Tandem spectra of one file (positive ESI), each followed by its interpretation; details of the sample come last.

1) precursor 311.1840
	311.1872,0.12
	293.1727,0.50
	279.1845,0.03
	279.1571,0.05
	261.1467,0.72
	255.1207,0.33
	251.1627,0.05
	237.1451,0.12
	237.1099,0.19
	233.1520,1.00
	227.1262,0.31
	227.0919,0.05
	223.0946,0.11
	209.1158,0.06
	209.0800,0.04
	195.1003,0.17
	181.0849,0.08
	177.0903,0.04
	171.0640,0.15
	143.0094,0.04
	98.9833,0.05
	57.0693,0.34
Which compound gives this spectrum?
Composition C17H27O5+; not identified further. Confidence 0.99. Observed at 8.8 min.
Peak formulas, by exact mass: 293.1727 C17H25O4+ (loss of H2O); 279.1571 C16H23O4+ (loss of CH4O); 261.1467 C16H21O3+ (loss of CH6O2); 255.1207 C13H19O5+ (loss of C4H8); 251.1627 C15H23O3+ (loss of C2H4O2); 237.1099 C13H17O4+ (loss of C4H10O); 233.1520 C15H21O2+ (loss of C2H6O3); 227.1262 C12H19O4+ (loss of C5H8O); 223.0946 C12H15O4+ (loss of C5H12O); 209.1158 C12H17O3+; 195.1003 C11H15O3+; 181.0849 C10H13O3+; 177.0903 C11H13O2+; 171.0640 C8H11O4+; 57.0693 C4H9+

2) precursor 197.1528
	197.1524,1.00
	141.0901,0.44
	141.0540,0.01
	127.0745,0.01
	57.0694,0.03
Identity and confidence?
C12H21O2+; most likely C12H20O2 as [M+H]+. No structure assigned. Confidence 0.90. Observed at 8.8 min.
Peak formulas, by exact mass: 197.1524 C12H21O2+ precursor; 141.0901 C8H13O2+ (loss of C4H8); 57.0694 C4H9+

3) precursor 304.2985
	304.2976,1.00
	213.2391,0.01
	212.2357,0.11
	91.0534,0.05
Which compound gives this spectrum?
Benzododecinium, CCCCCCCCCCCC[N+](C)(C)Cc1ccccc1 or a close isomer (C21H38N, [M]+). Confidence 0.97. Observed at 8.9 min.
Peak formulas, by exact mass: 304.2976 C21H38N+ precursor; 212.2357 C14H30N+ (loss of C7H8); 91.0534 C7H7+
Structure candidates for C21H38N [M]+, most likely first: Benzododecinium, CCCCCCCCCCCC[N+](C)(C)Cc1ccccc1, p=97%; none of these, p=3%

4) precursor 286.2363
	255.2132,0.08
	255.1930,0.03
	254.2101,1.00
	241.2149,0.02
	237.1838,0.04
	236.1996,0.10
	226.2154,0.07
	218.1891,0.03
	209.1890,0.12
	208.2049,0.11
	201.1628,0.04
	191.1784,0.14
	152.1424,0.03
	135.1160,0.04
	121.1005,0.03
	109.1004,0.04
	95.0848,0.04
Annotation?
C16H32NO3+; most likely C16H31NO3 as [M+H]+. No structure assigned. Confidence 0.98. Observed at 8.9 min.
Peak formulas, by exact mass: 254.2101 C15H28NO2+ (loss of CH4O); 236.1996 C15H26NO+ (loss of CH6O2); 226.2154 C14H28NO+ (loss of C2H4O2); 209.1890 C14H25O+ (loss of C2H7NO2); 208.2049 C14H26N+ (loss of C2H6O3); 191.1784 C14H23+ (loss of C2H9NO3); 135.1160 C10H15+; 109.1004 C8H13+; 95.0848 C7H11+

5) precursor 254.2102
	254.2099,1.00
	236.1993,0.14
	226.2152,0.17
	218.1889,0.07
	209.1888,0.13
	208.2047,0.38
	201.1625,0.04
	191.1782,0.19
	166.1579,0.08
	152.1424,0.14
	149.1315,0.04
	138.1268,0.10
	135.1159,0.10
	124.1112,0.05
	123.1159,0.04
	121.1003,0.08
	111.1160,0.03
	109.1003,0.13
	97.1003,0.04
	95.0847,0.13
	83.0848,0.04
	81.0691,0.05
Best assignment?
Composition C15H28NO2+; not identified further. Confidence 0.99. May be an in-source fragment of scan 4. Observed at 8.9 min.
Peak formulas, by exact mass: 254.2099 C15H28NO2+ precursor; 236.1993 C15H26NO+ (loss of H2O); 226.2152 C14H28NO+ (loss of CO); 218.1889 C15H24N+ (loss of 2 H2O); 209.1888 C14H25O+ (loss of CH3NO); 208.2047 C14H26N+ (loss of CH2O2); 201.1625 C15H21+ (loss of 2 H2O + NH3); 191.1782 C14H23+ (loss of CH5NO2); 166.1579 C11H20N+ (loss of C4H8O2); 152.1424 C10H18N+; 149.1315 C11H17+; 138.1268 C9H16N+; 135.1159 C10H15+; 124.1112 C8H14N+; 123.1159 C9H15+; 121.1003 C9H13+; 111.1160 C8H15+; 109.1003 C8H13+; 97.1003 C7H13+; 95.0847 C7H11+; 83.0848 C6H11+; 81.0691 C6H9+

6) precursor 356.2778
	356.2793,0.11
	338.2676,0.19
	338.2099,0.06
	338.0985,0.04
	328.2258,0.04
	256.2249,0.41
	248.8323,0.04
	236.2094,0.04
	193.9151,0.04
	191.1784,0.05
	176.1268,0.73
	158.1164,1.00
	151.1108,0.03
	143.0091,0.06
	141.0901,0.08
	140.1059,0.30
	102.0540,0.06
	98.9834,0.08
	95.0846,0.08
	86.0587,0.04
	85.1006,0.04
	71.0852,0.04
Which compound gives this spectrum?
Composition C20H38NO4+; not identified further. Confidence 1.00. Observed at 8.9 min.
Peak formulas, by exact mass: 356.2793 C20H38NO4+ precursor; 338.2676 C20H36NO3+ (loss of H2O); 256.2249 C15H30NO2+; 191.1784 C14H23+; 176.1268 C8H18NO3+; 158.1164 C8H16NO2+; 141.0901 C8H13O2+; 140.1059 C8H14NO+; 102.0540 C4H8NO2+; 95.0846 C7H11+; 86.0587 C4H8NO+; 85.1006 C6H13+

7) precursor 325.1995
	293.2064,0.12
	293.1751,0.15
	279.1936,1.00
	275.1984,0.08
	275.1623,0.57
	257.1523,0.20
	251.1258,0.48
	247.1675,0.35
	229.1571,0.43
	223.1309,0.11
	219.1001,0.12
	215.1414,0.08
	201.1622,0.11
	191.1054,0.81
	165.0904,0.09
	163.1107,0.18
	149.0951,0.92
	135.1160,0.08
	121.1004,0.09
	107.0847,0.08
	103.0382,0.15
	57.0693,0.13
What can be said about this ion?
Composition C18H29O5+; not identified further. Confidence 1.00. Observed at 9.0 min.
Peak formulas, by exact mass: 279.1936 C17H27O3+ (loss of CH2O2); 275.1623 C17H23O3+ (loss of CH6O2); 257.1523 C17H21O2+ (loss of CH8O3); 251.1258 C14H19O4+ (loss of C4H10O); 247.1675 C16H23O2+ (loss of C2H6O3); 229.1571 C16H21O+ (loss of C2H8O4); 223.1309 C13H19O3+; 215.1414 C15H19O+; 201.1622 C15H21+; 191.1054 C12H15O2+; 165.0904 C10H13O2+; 163.1107 C11H15O+; 149.0951 C10H13O+; 135.1160 C10H15+; 121.1004 C9H13+; 107.0847 C8H11+; 103.0382 C4H7O3+; 57.0693 C4H9+

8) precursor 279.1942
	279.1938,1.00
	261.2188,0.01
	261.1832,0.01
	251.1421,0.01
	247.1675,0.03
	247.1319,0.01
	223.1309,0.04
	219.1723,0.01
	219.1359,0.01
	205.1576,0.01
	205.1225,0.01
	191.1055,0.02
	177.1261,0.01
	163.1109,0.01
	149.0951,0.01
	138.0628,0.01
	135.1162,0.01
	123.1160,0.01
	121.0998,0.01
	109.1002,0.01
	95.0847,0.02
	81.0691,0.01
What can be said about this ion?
Composition C17H27O3+; not identified further. Confidence 0.99. Observed at 9.0 min.
Peak formulas, by exact mass: 279.1938 C17H27O3+ precursor; 261.1832 C17H25O2+ (loss of H2O); 247.1675 C16H23O2+ (loss of CH4O); 223.1309 C13H19O3+ (loss of C4H8); 219.1723 C15H23O+ (loss of C2H4O2); 219.1359 C14H19O2+ (loss of C3H8O); 205.1576 C14H21O+ (loss of C3H6O2); 191.1055 C12H15O2+ (loss of C5H12O); 177.1261 C12H17O+; 163.1109 C11H15O+; 149.0951 C10H13O+; 135.1162 C10H15+; 123.1160 C9H15+; 121.0998 C9H13+; 109.1002 C8H13+; 95.0847 C7H11+; 81.0691 C6H9+

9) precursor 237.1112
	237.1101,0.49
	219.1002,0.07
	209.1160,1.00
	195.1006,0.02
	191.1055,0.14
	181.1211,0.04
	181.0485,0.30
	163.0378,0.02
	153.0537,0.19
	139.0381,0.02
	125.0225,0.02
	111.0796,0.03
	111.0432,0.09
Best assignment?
Composition C13H17O4+; not identified further. Confidence 0.99. Observed at 9.1 min.
Peak formulas, by exact mass: 237.1101 C13H17O4+ precursor; 219.1002 C13H15O3+ (loss of H2O); 209.1160 C12H17O3+ (loss of CO); 191.1055 C12H15O2+ (loss of CH2O2); 181.0485 C9H9O4+ (loss of C4H8); 153.0537 C8H9O3+ (loss of C5H8O); 111.0432 C6H7O2+

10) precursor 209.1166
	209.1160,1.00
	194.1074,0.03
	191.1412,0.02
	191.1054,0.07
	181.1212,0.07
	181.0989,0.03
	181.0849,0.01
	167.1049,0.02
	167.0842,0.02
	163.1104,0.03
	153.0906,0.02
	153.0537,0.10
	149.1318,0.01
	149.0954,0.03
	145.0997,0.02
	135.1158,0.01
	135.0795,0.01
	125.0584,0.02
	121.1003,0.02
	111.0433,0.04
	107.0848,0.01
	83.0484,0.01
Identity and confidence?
Composition C12H17O3+; not identified further. Confidence 1.00. Observed at 9.1 min.
Peak formulas, by exact mass: 209.1160 C12H17O3+ precursor; 191.1054 C12H15O2+ (loss of H2O); 181.1212 C11H17O2+ (loss of CO); 181.0849 C10H13O3+ (loss of C2H4); 167.1049 C10H15O2+ (loss of C2H2O); 163.1104 C11H15O+ (loss of CH2O2); 153.0906 C9H13O2+ (loss of C3H4O); 153.0537 C8H9O3+ (loss of C4H8); 149.0954 C10H13O+ (loss of C2H4O2); 145.0997 C11H13+ (loss of CH2O2 + H2O); 135.1158 C10H15+ (loss of C2H2O3); 135.0795 C9H11O+ (loss of C3H6O2); 125.0584 C7H9O2+ (loss of C5H8O); 121.1003 C9H13+ (loss of C3H4O3); 111.0433 C6H7O2+ (loss of C6H10O); 107.0848 C8H11+; 83.0484 C5H7O+

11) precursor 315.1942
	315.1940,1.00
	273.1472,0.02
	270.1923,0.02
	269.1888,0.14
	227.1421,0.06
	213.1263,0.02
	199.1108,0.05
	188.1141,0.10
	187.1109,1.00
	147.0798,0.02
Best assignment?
[M+H]+ of 1,4a-dimethyl-9-oxo-7-propan-2-yl-3,4,10,10a-tetrahydro-2H-phenanthrene-1-carboxylic acid (C20H26O3); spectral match. CC(C)c1ccc2c(c1)C(=O)CC1C(C)(C(=O)O)CCCC21C. Observed at 9.1 min.
Peak formulas, by exact mass: 315.1940 C20H27O3+ precursor; 273.1472 C17H21O3+ (loss of C3H6); 269.1888 C19H25O+ (loss of CH2O2); 227.1421 C16H19O+ (loss of C4H8O2); 213.1263 C15H17O+; 199.1108 C14H15O+; 187.1109 C13H15O+; 147.0798 C10H11O+

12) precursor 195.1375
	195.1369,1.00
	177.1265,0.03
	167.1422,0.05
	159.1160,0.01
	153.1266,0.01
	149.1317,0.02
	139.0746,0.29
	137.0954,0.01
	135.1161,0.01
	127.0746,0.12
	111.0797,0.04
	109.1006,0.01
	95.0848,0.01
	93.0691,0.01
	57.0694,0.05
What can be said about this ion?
Composition C12H19O2+; not identified further. Confidence 1.00. Observed at 9.2 min.
Peak formulas, by exact mass: 195.1369 C12H19O2+ precursor; 177.1265 C12H17O+ (loss of H2O); 167.1422 C11H19O+ (loss of CO); 159.1160 C12H15+ (loss of 2 H2O); 149.1317 C11H17+ (loss of CH2O2); 139.0746 C8H11O2+ (loss of C4H8); 127.0746 C7H11O2+ (loss of C5H8); 111.0797 C7H11O+ (loss of C5H8O); 57.0694 C4H9+

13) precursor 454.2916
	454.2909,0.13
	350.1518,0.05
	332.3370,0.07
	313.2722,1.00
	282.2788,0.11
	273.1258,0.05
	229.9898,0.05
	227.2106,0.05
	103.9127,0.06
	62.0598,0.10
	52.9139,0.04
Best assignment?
Fragments are those of a lysophosphatidylethanolamine. Mass fits LPE 16:0, C21H44NO7P, as [M+H]+. Observed at 9.3 min.
Peak formulas, by exact mass: 454.2909 C21H45NO7P+ precursor; 313.2722 C19H37O3+; 62.0598 C2H8NO+

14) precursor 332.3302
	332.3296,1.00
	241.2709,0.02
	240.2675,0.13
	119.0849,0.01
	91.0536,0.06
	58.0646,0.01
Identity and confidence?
Composition C23H42N+; not identified further. Confidence 1.00. Observed at 9.3 min.
Peak formulas, by exact mass: 332.3296 C23H42N+ precursor; 240.2675 C16H34N+ (loss of C7H8); 119.0849 C9H11+; 91.0536 C7H7+; 58.0646 C3H8N+

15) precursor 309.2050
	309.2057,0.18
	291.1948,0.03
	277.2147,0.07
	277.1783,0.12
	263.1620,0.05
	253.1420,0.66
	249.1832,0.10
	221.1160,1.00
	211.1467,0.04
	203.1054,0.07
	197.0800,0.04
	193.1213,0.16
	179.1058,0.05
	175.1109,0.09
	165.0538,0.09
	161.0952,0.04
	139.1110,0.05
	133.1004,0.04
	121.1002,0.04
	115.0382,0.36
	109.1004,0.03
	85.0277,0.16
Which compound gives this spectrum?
Composition C18H29O4+; not identified further. Confidence 0.99. Observed at 9.4 min.
Peak formulas, by exact mass: 309.2057 C18H29O4+ precursor; 277.1783 C17H25O3+ (loss of CH4O); 263.1620 C16H23O3+ (loss of C2H6O); 253.1420 C14H21O4+ (loss of C4H8); 249.1832 C16H25O2+ (loss of C2H4O2); 221.1160 C13H17O3+ (loss of C5H12O); 197.0800 C10H13O4+; 193.1213 C12H17O2+; 179.1058 C11H15O2+; 175.1109 C12H15O+; 165.0538 C9H9O3+; 161.0952 C11H13O+; 139.1110 C9H15O+; 133.1004 C10H13+; 121.1002 C9H13+; 115.0382 C5H7O3+; 85.0277 C4H5O2+

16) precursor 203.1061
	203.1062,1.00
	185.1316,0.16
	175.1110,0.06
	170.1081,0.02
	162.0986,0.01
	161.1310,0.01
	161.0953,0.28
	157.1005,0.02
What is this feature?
Composition C13H15O2+; not identified further. Confidence 1.00. Observed at 9.4 min.
Peak formulas, by exact mass: 203.1062 C13H15O2+ precursor; 175.1110 C12H15O+ (loss of CO); 161.0953 C11H13O+ (loss of C2H2O); 157.1005 C12H13+ (loss of CH2O2)

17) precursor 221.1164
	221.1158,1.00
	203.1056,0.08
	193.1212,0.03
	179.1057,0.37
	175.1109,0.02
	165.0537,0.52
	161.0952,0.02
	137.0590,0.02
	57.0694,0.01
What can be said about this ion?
Composition C13H17O3+; not identified further. Confidence 1.00. Observed at 9.5 min.
Peak formulas, by exact mass: 221.1158 C13H17O3+ precursor; 203.1056 C13H15O2+ (loss of H2O); 193.1212 C12H17O2+ (loss of CO); 179.1057 C11H15O2+ (loss of C2H2O); 165.0537 C9H9O3+ (loss of C4H8); 161.0952 C11H13O+ (loss of C2H4O2)

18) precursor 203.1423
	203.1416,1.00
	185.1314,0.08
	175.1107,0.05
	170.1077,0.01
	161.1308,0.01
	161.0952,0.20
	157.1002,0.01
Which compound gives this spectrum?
Composition C14H19O+; not identified further. Confidence 1.00. Observed at 9.5 min.
Peak formulas, by exact mass: 203.1416 C14H19O+ precursor; 185.1314 C14H17+ (loss of H2O); 175.1107 C12H15O+ (loss of C2H4); 161.1308 C12H17+ (loss of C2H2O); 161.0952 C11H13O+ (loss of C3H6); 157.1002 C12H13+ (loss of C2H6O)

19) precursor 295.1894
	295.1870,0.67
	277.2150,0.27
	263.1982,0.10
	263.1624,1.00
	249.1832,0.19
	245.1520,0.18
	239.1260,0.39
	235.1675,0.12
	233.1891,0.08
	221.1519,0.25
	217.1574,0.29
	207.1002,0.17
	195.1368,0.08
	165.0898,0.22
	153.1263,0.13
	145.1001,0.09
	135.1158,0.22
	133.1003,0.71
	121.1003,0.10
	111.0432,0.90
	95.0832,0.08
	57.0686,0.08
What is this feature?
C17H27O4+; most likely C17H26O4 as [M+H]+. No structure assigned. Confidence 0.93. Observed at 9.5 min.
Peak formulas, by exact mass: 295.1870 C17H27O4+ precursor; 263.1624 C16H23O3+ (loss of CH4O); 249.1832 C16H25O2+ (loss of CH2O2); 245.1520 C16H21O2+ (loss of CH6O2); 239.1260 C13H19O4+ (loss of C4H8); 235.1675 C15H23O2+ (loss of C2H4O2); 233.1891 C16H25O+ (loss of CH2O3); 221.1519 C14H21O2+ (loss of C3H6O2); 217.1574 C15H21O+ (loss of C2H6O3); 207.1002 C12H15O3+ (loss of C5H12O); 195.1368 C12H19O2+; 165.0898 C10H13O2+; 153.1263 C10H17O+; 145.1001 C11H13+; 135.1158 C10H15+; 133.1003 C10H13+; 121.1003 C9H13+; 111.0432 C6H7O2+; 57.0686 C4H9+

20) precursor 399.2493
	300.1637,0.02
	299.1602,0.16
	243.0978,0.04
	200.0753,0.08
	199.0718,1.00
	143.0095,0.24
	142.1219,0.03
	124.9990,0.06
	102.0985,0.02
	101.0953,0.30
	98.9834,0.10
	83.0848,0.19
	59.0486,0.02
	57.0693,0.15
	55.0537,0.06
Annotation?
Tri(butoxyethyl)phosphate, C18H39O7P, [M+H]+, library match (level 2). SMILES CCCCOCCOP(=O)(OCCOCCCC)OCCOCCCC. Observed at 9.6 min.
Peak formulas, by exact mass: 299.1602 C12H28O6P+; 243.0978 C8H20O6P+; 199.0718 C6H16O5P+; 143.0095 C2H8O5P+; 124.9990 C2H6O4P+; 101.0953 C6H13O+; 98.9834 H4O4P+; 83.0848 C6H11+; 59.0486 C3H7O+; 57.0693 C4H9+

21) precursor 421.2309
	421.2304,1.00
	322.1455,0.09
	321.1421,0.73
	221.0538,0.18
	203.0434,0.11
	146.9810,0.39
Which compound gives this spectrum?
C18H39NaO7P+; most likely C18H39O7P as [M+Na]+. No structure assigned. Confidence 1.00. Observed at 9.6 min.
Peak formulas, by exact mass: 421.2304 C18H39NaO7P+ precursor; 321.1421 C12H27NaO6P+; 221.0538 C6H15NaO5P+; 203.0434 C6H13NaO4P+; 146.9810 C2H5NaO4P+
Structure candidates for C18H39O7P [M+Na]+, most likely first: Tri(butoxyethyl)phosphate, CCCCOCCOP(=O)(OCCOCCCC)OCCOCCCC, p=17%; none of these, p=83%

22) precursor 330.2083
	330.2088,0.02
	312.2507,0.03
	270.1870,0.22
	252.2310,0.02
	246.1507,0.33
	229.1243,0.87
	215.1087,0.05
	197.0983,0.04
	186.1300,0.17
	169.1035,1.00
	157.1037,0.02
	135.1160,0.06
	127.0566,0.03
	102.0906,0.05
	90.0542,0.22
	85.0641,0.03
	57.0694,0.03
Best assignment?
C17H32NO3S+; most likely C17H31NO3S as [M+H]+. No structure assigned. Likely class: Carboxylic acids and derivatives. Confidence 0.92. Observed at 9.6 min.
Peak formulas, by exact mass: 330.2088 C17H32NO3S+ precursor; 270.1870 C15H28NOS+ (loss of C2H4O2); 246.1507 C12H24NO2S+ (loss of C5H8O); 229.1243 C12H21O2S+; 215.1087 C11H19O2S+; 197.0983 C11H17OS+; 186.1300 C10H20NS+; 169.1035 C10H17S+; 135.1160 C10H15+; 102.0906 C5H12NO+; 90.0542 C3H8NO2+

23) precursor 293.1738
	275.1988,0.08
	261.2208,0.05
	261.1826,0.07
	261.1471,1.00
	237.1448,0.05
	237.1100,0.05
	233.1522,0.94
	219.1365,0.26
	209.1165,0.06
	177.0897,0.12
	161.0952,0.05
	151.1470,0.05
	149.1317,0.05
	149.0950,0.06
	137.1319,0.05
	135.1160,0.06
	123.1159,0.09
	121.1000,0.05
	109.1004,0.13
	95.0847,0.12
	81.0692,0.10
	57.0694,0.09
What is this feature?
Composition C17H25O4+; not identified further. Confidence 1.00. Observed at 9.7 min.
Peak formulas, by exact mass: 261.1471 C16H21O3+ (loss of CH4O); 237.1100 C13H17O4+ (loss of C4H8); 233.1522 C15H21O2+ (loss of C2H4O2); 219.1365 C14H19O2+ (loss of C3H6O2); 209.1165 C12H17O3+ (loss of C5H8O); 177.0897 C11H13O2+; 161.0952 C11H13O+; 151.1470 C11H19+; 149.1317 C11H17+; 149.0950 C10H13O+; 137.1319 C10H17+; 135.1160 C10H15+; 123.1159 C9H15+; 121.1000 C9H13+; 109.1004 C8H13+; 95.0847 C7H11+; 81.0692 C6H9+; 57.0694 C4H9+

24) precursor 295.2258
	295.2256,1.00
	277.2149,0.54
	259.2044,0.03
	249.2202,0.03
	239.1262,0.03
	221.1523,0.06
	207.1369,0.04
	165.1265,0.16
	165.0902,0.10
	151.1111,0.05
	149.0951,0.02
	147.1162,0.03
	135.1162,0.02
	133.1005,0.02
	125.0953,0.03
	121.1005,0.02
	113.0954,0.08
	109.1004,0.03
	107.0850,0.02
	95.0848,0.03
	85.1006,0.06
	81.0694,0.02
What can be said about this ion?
C18H31O3+; most likely C18H30O3 as [M+H]+. No structure assigned. Confidence 0.85. Observed at 9.8 min.
Peak formulas, by exact mass: 295.2256 C18H31O3+ precursor; 277.2149 C18H29O2+ (loss of H2O); 259.2044 C18H27O+ (loss of 2 H2O); 249.2202 C17H29O+ (loss of CH2O2); 221.1523 C14H21O2+ (loss of C4H10O); 207.1369 C13H19O2+ (loss of C5H12O); 165.1265 C11H17O+; 165.0902 C10H13O2+; 151.1111 C10H15O+; 149.0951 C10H13O+; 147.1162 C11H15+; 133.1005 C10H13+; 125.0953 C8H13O+; 113.0954 C7H13O+; 109.1004 C8H13+; 95.0848 C7H11+; 85.1006 C6H13+
Structure candidates for C18H30O3 [M+H]+, most likely first: 8-(5-hexylfuran-2-yl)octanoic acid, CCCCCCc1ccc(CCCCCCCC(=O)O)o1, p=30%; none of these, p=70%

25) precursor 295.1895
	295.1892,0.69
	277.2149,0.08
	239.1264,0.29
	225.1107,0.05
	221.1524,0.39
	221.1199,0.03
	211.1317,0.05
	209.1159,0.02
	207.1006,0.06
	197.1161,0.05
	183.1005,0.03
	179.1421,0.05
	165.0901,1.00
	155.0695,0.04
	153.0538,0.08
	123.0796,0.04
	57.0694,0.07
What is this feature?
C17H27O4+; most likely C17H26O4 as [M+H]+. No structure assigned. Confidence 0.93. Observed at 9.9 min.
Peak formulas, by exact mass: 295.1892 C17H27O4+ precursor; 239.1264 C13H19O4+ (loss of C4H8); 225.1107 C12H17O4+ (loss of C5H10); 221.1524 C14H21O2+ (loss of C3H6O2); 211.1317 C12H19O3+ (loss of C5H8O); 207.1006 C12H15O3+ (loss of C5H12O); 197.1161 C11H17O3+ (loss of C6H10O); 179.1421 C12H19O+; 165.0901 C10H13O2+; 153.0538 C8H9O3+; 123.0796 C8H11O+; 57.0694 C4H9+

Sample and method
Source given for the study: environmental samples
MS platform: LTQ Orbitrap Elite
Study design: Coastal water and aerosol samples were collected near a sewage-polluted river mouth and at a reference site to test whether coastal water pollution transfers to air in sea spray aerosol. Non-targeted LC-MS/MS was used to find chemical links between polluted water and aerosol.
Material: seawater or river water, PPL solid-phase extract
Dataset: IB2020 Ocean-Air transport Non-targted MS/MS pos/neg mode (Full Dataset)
